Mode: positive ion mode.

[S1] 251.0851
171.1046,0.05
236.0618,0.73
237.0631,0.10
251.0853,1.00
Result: Dansylamide, CN(C)c1cccc2c(S(N)(=O)=O)cccc12 or a close isomer (C12H14N2O2S, [M+H]+). Class: Naphthalenes. Observed at 25.9 min.
Assigned peaks: 236.0618: C11H12N2O2S+•; 251.0853: C12H15N2O2S+ precursor
Chance of each structure for C12H14N2O2S [M+H]+: Dansylamide, CN(C)c1cccc2c(S(N)(=O)=O)cccc12 48%; other 52%

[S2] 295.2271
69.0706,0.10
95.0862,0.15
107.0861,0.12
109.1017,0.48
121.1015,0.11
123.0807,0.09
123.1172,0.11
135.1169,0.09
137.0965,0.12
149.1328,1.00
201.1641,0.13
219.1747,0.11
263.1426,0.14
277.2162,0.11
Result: The ion is C18H31O3+. Observed at 27.1 min.
Assigned peaks: 69.0706: C5H9+; 95.0862: C7H11+; 107.0861: C8H11+ loss of C10H20O3; 109.1017: C8H13+ loss of C10H18O3; 121.1015: C9H13+ loss of C9H18O3; 123.0807: C8H11O+ loss of C10H20O2; 123.1172: C9H15+ loss of C9H16O3; 135.1169: C10H15+ loss of C8H16O3; 137.0965: C9H13O+ loss of C9H18O2; 149.1328: C11H17+ loss of C7H14O3; 201.1641: C15H21+ loss of C3H10O3; 219.1747: C15H23O+ loss of C3H8O2

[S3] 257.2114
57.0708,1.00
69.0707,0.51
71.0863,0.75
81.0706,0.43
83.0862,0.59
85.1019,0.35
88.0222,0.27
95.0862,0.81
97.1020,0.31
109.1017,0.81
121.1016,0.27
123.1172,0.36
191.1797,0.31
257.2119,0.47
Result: The ion is C15H29O3+. Class: Glycerolipids. Observed at 26.6 min.
Assigned peaks: 57.0708: C4H9+; 69.0707: C5H9+ loss of C10H20O3; 71.0863: C5H11+ loss of C10H18O3; 81.0706: C6H9+ loss of C9H20O3; 83.0862: C6H11+ loss of C9H18O3; 85.1019: C6H13+ loss of C9H16O3; 95.0862: C7H11+ loss of C8H18O3; 97.1020: C7H13+ loss of C8H16O3; 109.1017: C8H13+ loss of C7H16O3; 121.1016: C9H13+ loss of C6H16O3; 123.1172: C9H15+ loss of C6H14O3; 191.1797: C14H23+ loss of CH6O3; 257.2119: C15H29O3+ precursor

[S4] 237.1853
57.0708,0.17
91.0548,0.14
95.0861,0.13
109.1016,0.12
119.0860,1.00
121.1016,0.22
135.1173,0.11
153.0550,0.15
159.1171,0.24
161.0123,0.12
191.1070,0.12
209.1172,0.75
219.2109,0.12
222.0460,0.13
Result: The ion is C15H25O2+. Observed at 27.5 min.
Assigned peaks: 57.0708: C4H9+ loss of C11H16O2; 91.0548: C7H7+ loss of C8H18O2; 95.0861: C7H11+ loss of C8H14O2; 109.1016: C8H13+ loss of C7H12O2; 119.0860: C9H11+ loss of C6H14O2; 121.1016: C9H13+ loss of C6H12O2; 135.1173: C10H15+ loss of C5H10O2; 159.1171: C12H15+ loss of C3H10O2

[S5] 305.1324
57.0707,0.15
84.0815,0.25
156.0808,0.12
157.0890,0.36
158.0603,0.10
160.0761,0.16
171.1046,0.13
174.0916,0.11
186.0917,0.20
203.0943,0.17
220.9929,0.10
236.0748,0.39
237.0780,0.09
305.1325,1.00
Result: Ion C16H21N2O2S+, likely [M+H]+ of C16H20N2O2S; structure open. Class: Naphthalenes. Observed at 27.6 min.
Assigned peaks: 57.0707: C4H9+; 84.0815: C5H10N+; 156.0808: C11H10N+ loss of C5H11NO2S; 157.0890: C11H11N+•; 158.0603: C10H8NO+ loss of C6H13NOS; 160.0761: C10H10NO+ loss of C6H11NOS; 186.0917: C12H12NO+ loss of C4H9NOS; 203.0943: C12H13NO2+•; 236.0748: C12H14NO2S+ loss of C4H7N; 305.1325: C16H21N2O2S+ precursor

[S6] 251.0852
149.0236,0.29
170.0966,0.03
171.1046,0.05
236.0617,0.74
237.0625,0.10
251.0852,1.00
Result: Dansylamide, CN(C)c1cccc2c(S(N)(=O)=O)cccc12 or a close isomer (C12H14N2O2S, [M+H]+). Class: Naphthalenes. Observed at 27.0 min.
Assigned peaks: 236.0617: C11H12N2O2S+•; 251.0852: C12H15N2O2S+ precursor
Chance of each structure for C12H14N2O2S [M+H]+: Dansylamide, CN(C)c1cccc2c(S(N)(=O)=O)cccc12 46%; other 54%

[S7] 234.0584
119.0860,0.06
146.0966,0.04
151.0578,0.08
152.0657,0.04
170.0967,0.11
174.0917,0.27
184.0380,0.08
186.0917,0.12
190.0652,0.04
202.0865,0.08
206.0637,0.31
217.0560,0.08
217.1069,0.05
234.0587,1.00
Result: Ion formula probably C12H12NO2S+. Observed at 25.8 min.
Assigned peaks: 119.0860: C9H11+ loss of C3HNO2S; 146.0966: C10H12N+ loss of C2O2S; 151.0578: C9H11S+ loss of C3HNO2; 152.0657: C9H12S+•; 186.0917: C12H12NO+ loss of OS; 202.0865: C12H12NO2+ loss of S; 206.0637: C11H12NOS+ loss of CO; 217.0560: C12H11NOS+•; 234.0587: C12H12NO2S+ precursor

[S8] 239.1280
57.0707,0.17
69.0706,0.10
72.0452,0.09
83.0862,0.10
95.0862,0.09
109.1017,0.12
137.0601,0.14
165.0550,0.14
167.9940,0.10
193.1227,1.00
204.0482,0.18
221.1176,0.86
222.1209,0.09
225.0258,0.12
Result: The ion is C13H19O4+. Observed at 26.1 min.
Assigned peaks: 57.0707: C4H9+ loss of C9H10O4; 69.0706: C5H9+ loss of C8H10O4; 83.0862: C6H11+ loss of C7H8O4; 95.0862: C7H11+ loss of C6H8O4; 109.1017: C8H13+ loss of C5H6O4; 137.0601: C8H9O2+ loss of C5H10O2; 165.0550: C9H9O3+ loss of C4H10O; 193.1227: C12H17O2+ loss of CH2O2; 221.1176: C13H17O3+ loss of H2O

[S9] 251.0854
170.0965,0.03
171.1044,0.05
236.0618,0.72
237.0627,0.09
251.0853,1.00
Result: Dansylamide, CN(C)c1cccc2c(S(N)(=O)=O)cccc12 or a close isomer (C12H14N2O2S, [M+H]+). Class: Naphthalenes. Observed at 27.5 min.
Assigned peaks: 236.0618: C11H12N2O2S+•; 251.0853: C12H15N2O2S+ precursor
Chance of each structure for C12H14N2O2S [M+H]+: Dansylamide, CN(C)c1cccc2c(S(N)(=O)=O)cccc12 24%; other 76%

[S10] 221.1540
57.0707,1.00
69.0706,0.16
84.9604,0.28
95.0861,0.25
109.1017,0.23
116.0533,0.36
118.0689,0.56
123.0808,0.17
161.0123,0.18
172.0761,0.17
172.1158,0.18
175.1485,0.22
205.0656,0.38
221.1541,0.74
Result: The ion is C14H21O2+. Observed at 27.4 min.
Assigned peaks: 57.0707: C4H9+ loss of C10H12O2; 69.0706: C5H9+ loss of C9H12O2; 95.0861: C7H11+ loss of C7H10O2; 109.1017: C8H13+ loss of C6H8O2; 123.0808: C8H11O+ loss of C6H10O; 175.1485: C13H19+ loss of CH2O2; 221.1541: C14H21O2+ precursor
Chance of each structure for C14H20O2 [M+H]+: 3,5-Di-tert-butyl-o-benzoquinone, CC(C)(C)C1=CC(=O)C(=O)C(C(C)(C)C)=C1 17%; 2,5,5,9-tetramethyl-6-oxodeca-2,7,9-trienal, C=C(C)C=CC(=O)C(C)(C)CC=C(C)C=O 4%; other 79%

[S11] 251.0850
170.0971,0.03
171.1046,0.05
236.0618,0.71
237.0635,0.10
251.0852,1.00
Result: The ion is C12H15N2O2S+. Class: Naphthalenes. Observed at 25.4 min.
Assigned peaks: 236.0618: C11H12N2O2S+•; 251.0852: C12H15N2O2S+ precursor

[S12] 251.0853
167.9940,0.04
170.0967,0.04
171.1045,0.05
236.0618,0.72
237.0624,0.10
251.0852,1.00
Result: Dansylamide, CN(C)c1cccc2c(S(N)(=O)=O)cccc12 or a close isomer (C12H14N2O2S, [M+H]+). Class: Naphthalenes. Observed at 26.5 min.
Assigned peaks: 236.0618: C11H12N2O2S+•; 251.0852: C12H15N2O2S+ precursor
Chance of each structure for C12H14N2O2S [M+H]+: Dansylamide, CN(C)c1cccc2c(S(N)(=O)=O)cccc12 48%; other 52%

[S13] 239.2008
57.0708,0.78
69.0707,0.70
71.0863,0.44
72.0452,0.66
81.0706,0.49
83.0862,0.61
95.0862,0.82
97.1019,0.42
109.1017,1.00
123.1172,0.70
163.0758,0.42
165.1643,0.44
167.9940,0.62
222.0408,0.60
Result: Ion C15H27O2+, likely [M+H]+ of C15H26O2; structure open. Observed at 26.7 min.
Assigned peaks: 57.0708: C4H9+ loss of C11H18O2; 69.0707: C5H9+ loss of C10H18O2; 71.0863: C5H11+ loss of C10H16O2; 81.0706: C6H9+ loss of C9H18O2; 83.0862: C6H11+ loss of C9H16O2; 95.0862: C7H11+ loss of C8H16O2; 97.1019: C7H13+ loss of C8H14O2; 109.1017: C8H13+ loss of C7H14O2; 123.1172: C9H15+ loss of C6H12O2; 165.1643: C12H21+ loss of C3H6O2

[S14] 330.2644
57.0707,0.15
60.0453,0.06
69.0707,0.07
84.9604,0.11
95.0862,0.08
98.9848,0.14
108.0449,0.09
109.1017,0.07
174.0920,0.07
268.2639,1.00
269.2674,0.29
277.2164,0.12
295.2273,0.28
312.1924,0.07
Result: The ion is C18H36NO4+. Observed at 27.4 min.
Assigned peaks: 57.0707: C4H9+; 69.0707: C5H9+; 95.0862: C7H11+; 109.1017: C8H13+; 268.2639: C17H34NO+ loss of CH2O3; 277.2164: C18H29O2+ loss of 2 H2O + NH3; 295.2273: C18H31O3+ loss of H2O + NH3

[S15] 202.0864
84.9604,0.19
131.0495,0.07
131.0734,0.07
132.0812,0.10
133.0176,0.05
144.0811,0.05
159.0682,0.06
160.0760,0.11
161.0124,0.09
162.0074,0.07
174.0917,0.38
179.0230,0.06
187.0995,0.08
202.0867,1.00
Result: The ion is C12H12NO2+. Observed at 25.3 min.
Assigned peaks: 131.0495: C9H7O+ loss of C3H5NO; 131.0734: C9H9N+•; 132.0812: C9H10N+ loss of C3H2O2; 144.0811: C10H10N+ loss of C2H2O2; 159.0682: C10H9NO+•; 160.0760: C10H10NO+ loss of C2H2O; 202.0867: C12H12NO2+ precursor

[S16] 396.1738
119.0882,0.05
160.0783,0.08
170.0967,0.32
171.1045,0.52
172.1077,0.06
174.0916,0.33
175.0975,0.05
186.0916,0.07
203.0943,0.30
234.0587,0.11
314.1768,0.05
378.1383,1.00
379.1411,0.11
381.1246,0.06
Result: Unassigned. Observed at 26.3 min.

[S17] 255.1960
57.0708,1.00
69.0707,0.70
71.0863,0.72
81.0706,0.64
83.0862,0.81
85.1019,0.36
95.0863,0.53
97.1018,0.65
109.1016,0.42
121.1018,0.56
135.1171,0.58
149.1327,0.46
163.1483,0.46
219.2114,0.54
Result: The ion is C15H27O3+. Observed at 27.4 min.
Assigned peaks: 57.0708: C4H9+ loss of C11H18O3; 69.0707: C5H9+ loss of C10H18O3; 71.0863: C5H11+ loss of C10H16O3; 81.0706: C6H9+ loss of C9H18O3; 83.0862: C6H11+ loss of C9H16O3; 85.1019: C6H13+ loss of C9H14O3; 95.0863: C7H11+ loss of C8H16O3; 97.1018: C7H13+ loss of C8H14O3; 109.1016: C8H13+ loss of C7H14O3; 121.1018: C9H13+ loss of C6H14O3; 135.1171: C10H15+ loss of C5H12O3; 149.1327: C11H17+ loss of C4H10O3; 163.1483: C12H19+ loss of C3H8O3

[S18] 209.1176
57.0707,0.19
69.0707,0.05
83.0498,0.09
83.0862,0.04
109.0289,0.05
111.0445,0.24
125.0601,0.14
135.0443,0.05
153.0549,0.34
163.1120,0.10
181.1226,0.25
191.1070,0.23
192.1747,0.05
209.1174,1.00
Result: The ion is C12H17O3+. Observed at 27.3 min.
Assigned peaks: 57.0707: C4H9+ loss of C8H8O3; 69.0707: C5H9+ loss of C7H8O3; 83.0498: C5H7O+ loss of C7H10O2; 83.0862: C6H11+ loss of C6H6O3; 109.0289: C6H5O2+ loss of C6H12O; 111.0445: C6H7O2+ loss of C6H10O; 125.0601: C7H9O2+ loss of C5H8O; 135.0443: C8H7O2+ loss of C4H10O; 153.0549: C8H9O3+ loss of C4H8; 163.1120: C11H15O+ loss of CH2O2; 181.1226: C11H17O2+ loss of CO; 191.1070: C12H15O2+ loss of H2O; 209.1174: C12H17O3+ precursor

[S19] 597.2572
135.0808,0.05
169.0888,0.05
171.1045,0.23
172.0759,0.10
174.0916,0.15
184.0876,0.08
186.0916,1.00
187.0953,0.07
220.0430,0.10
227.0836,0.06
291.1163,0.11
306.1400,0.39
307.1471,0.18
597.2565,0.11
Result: Unassigned. Observed at 25.8 min.

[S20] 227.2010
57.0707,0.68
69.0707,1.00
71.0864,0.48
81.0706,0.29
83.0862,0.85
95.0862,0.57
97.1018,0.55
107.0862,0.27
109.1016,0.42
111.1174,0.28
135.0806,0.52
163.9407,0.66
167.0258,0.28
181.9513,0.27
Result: The ion is C14H27O2+. Class: Fatty Acyls. Observed at 27.6 min.
Assigned peaks: 57.0707: C4H9+ loss of C10H18O2; 69.0707: C5H9+ loss of C9H18O2; 71.0864: C5H11+ loss of C9H16O2; 81.0706: C6H9+ loss of C8H18O2; 83.0862: C6H11+ loss of C8H16O2; 95.0862: C7H11+ loss of C7H16O2; 97.1018: C7H13+ loss of C7H14O2; 107.0862: C8H11+ loss of C6H16O2; 109.1016: C8H13+ loss of C6H14O2; 111.1174: C8H15+ loss of C6H12O2

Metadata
Source given for the study: environmental samples
Sample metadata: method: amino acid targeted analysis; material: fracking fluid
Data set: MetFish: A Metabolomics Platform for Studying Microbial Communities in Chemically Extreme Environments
